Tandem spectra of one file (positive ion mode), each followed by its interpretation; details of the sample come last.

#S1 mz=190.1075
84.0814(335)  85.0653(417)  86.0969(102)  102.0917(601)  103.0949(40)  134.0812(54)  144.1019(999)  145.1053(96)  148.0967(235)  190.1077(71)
The ion is C8H16NO4+. Confidence 1.00. RT 0.6 min.
Peak formulas, by exact mass: 190.1077 = C8H16NO4+ precursor | 148.0967 = C6H14NO3+ | 144.1019 = C7H14NO2+ | 134.0812 = C5H12NO3+ | 102.0917 = C5H12NO+ | 86.0969 = C5H12N+ | 85.0653 = C5H9O+ | 84.0814 = C5H10N+

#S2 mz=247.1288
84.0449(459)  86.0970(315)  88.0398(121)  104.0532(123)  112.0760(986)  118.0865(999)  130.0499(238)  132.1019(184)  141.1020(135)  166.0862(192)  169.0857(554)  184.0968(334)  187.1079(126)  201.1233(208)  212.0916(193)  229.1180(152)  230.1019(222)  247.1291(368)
C10H19N2O5+; most likely C10H18N2O5 as [M+H]+. No structure assigned. Confidence 0.99. RT 0.6 min.
Peak formulas, by exact mass: 247.1291 = C10H19N2O5+ precursor | 230.1019 = C10H16NO5+ | 229.1180 = C10H17N2O4+ | 212.0916 = C10H14NO4+ | 201.1233 = C9H17N2O3+ | 187.1079 = C8H15N2O3+ | 184.0968 = C9H14NO3+ | 169.0857 = C9H13O3+ | 166.0862 = C9H12NO2+ | 141.1020 = C7H13N2O+ | 132.1019 = C6H14NO2+ | 130.0499 = C5H8NO3+ | 118.0865 = C5H12NO2+ | 112.0760 = C6H10NO+ | 88.0398 = C3H6NO2+ | 86.0970 = C5H12N+ | 84.0449 = C4H6NO+

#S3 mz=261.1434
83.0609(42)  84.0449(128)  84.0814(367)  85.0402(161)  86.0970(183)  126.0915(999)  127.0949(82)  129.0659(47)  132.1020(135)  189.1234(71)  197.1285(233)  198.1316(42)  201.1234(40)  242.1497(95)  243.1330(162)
C11H21N2O5+; most likely C11H20N2O5 as [M+H]+. No structure assigned. Class: Carboxylic acids and derivatives. Confidence 0.97. RT 0.6 min.
Peak formulas, by exact mass: 243.1330 = C11H19N2O4+ | 201.1234 = C9H17N2O3+ | 197.1285 = C10H17N2O2+ | 189.1234 = C8H17N2O3+ | 132.1020 = C6H14NO2+ | 129.0659 = C5H9N2O2+ | 126.0915 = C7H12NO+ | 86.0970 = C5H12N+ | 85.0402 = C3H5N2O+ | 84.0814 = C5H10N+ | 84.0449 = C4H6NO+ | 83.0609 = C4H7N2+

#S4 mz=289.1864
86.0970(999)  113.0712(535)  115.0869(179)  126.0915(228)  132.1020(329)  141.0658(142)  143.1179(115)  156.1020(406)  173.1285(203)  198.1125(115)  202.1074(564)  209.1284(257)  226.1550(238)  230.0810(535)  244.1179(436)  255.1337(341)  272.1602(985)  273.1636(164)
Tentative composition C12H25N4O4+. Confidence 0.51. RT 0.6 min.
Peak formulas, by exact mass: 272.1602 = C12H22N3O4+ | 226.1550 = C11H20N3O2+ | 209.1284 = C11H17N2O2+ | 202.1074 = C9H16NO4+ | 198.1125 = C10H16NO3+ | 173.1285 = C8H17N2O2+ | 156.1020 = C8H14NO2+ | 143.1179 = C7H15N2O+ | 141.0658 = C6H9N2O2+ | 132.1020 = C6H14NO2+ | 126.0915 = C7H12NO+ | 115.0869 = C5H11N2O+ | 113.0712 = C5H9N2O+ | 86.0970 = C5H12N+

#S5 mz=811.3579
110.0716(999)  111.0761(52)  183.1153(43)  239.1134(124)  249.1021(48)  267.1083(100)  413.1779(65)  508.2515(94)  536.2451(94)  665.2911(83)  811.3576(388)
Unknown. RT 0.7 min.

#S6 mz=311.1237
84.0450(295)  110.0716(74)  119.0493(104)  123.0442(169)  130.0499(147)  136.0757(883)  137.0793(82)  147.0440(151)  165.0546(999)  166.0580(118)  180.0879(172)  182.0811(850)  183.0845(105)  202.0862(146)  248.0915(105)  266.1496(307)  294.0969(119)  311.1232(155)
C14H18N2O6, seen as [M+H]+. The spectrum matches Glutamyltyrosine, C(c1ccc(O)cc1)C(NC(=O)CCC(N)C(=O)O)C(=O)O (MSI level 2). No standard was run, so an isomer is possible. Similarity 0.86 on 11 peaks. RT 0.7 min.
Peak formulas, by exact mass: 311.1232 = C14H19N2O6+ precursor | 294.0969 = C14H16NO6+ | 248.0915 = C13H14NO4+ | 202.0862 = C12H12NO2+ | 182.0811 = C9H12NO3+ from *NC(Cc1ccc(O)cc1)C(=O)O | 165.0546 = C9H9O3+ from *C(Cc1ccc(O)cc1)C(=O)O | 147.0440 = C9H7O2+ | 136.0757 = C8H10NO+ tyrosine immonium | 130.0499 = C5H8NO3+ from *C(=O)CCC(N)C(=O)O | 123.0442 = C7H7O2+ | 119.0493 = C8H7O+ | 84.0450 = C4H6NO+

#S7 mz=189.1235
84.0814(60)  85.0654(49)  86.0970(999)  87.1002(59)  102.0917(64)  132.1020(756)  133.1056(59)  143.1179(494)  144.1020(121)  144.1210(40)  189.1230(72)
C8H17N2O3+; most likely C8H16N2O3 as [M+H]+. No structure assigned. Confidence 0.94. RT 0.7 min.
Peak formulas, by exact mass: 189.1230 = C8H17N2O3+ precursor | 144.1020 = C7H14NO2+ | 143.1179 = C7H15N2O+ | 132.1020 = C6H14NO2+ | 102.0917 = C5H12NO+ | 86.0970 = C5H12N+ | 85.0654 = C5H9O+ | 84.0814 = C5H10N+
Candidates for C8H16N2O3 [M+H]+, with the chance of each: Gly-Ile, CCC(C)C(NC(=O)CN)C(=O)O 0.15 | Gly-Leu, CC(C)CC(NC(=O)CN)C(=O)O 0.12 | other 0.73

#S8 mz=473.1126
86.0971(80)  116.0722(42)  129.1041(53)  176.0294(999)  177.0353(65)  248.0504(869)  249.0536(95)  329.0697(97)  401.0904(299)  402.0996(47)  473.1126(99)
No annotation. RT 0.9 min.

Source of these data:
Source given for the study: Homo sapiens
Mass spectrometer: Q Exactive
Preparation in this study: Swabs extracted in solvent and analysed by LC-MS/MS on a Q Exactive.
Run details: area: driver; material: car surface swab
Data set: MS Group 3 through 3
